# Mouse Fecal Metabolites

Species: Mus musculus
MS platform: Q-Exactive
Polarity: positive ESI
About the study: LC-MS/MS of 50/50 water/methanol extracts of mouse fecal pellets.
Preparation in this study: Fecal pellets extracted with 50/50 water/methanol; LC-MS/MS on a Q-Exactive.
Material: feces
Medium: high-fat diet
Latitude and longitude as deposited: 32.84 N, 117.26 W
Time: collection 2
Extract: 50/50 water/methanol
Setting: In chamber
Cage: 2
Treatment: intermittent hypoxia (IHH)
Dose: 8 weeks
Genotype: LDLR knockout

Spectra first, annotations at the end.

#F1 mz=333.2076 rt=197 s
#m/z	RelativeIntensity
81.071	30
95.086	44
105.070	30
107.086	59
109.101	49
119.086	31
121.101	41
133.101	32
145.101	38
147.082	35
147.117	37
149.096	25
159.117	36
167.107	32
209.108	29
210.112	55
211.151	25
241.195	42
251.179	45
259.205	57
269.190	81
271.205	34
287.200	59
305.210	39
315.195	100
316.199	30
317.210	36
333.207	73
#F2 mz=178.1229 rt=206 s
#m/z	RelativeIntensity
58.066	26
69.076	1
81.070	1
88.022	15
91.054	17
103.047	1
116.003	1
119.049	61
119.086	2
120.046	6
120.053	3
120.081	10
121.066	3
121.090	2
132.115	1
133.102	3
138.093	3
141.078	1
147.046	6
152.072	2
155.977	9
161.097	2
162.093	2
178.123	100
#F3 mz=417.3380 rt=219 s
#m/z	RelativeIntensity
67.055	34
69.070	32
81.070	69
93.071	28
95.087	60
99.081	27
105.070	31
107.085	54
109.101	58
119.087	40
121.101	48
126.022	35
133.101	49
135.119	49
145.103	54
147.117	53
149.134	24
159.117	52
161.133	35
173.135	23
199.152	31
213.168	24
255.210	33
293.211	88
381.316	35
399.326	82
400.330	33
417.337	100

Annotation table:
F1 (333.2076): Fragments: 315.195 C20H27O3+, 269.190 C19H25O+. Ion formula C20H29O4+; adduct and structure open. Confidence 1.00.
F2 (178.1229): Main product ions: 119.049 C8H7O+, 91.054 C7H7+, 58.066 C3H8N+. Ion formula C11H16NO+; adduct and structure open. Confidence 1.00.
Chance of each structure for C11H16NO [M]+: 0.27 (3-formylphenyl)methyl-trimethylazanium, C[N+](C)(C)Cc1cccc(C=O)c1; 0.27 (2-formylphenyl)methyl-trimethylazanium, C[N+](C)(C)Cc1ccccc1C=O; 0.16 trimethyl(phenacyl)azanium, C[N+](C)(C)CC(=O)c1ccccc1; 0.04 (4-formylphenyl)methyl-trimethylazanium, C[N+](C)(C)Cc1ccc(C=O)cc1; 0.26 not listed
F3 (417.3380): Ion formula C27H45O3+; adduct and structure open. Likely class: Steroids and steroid derivatives.
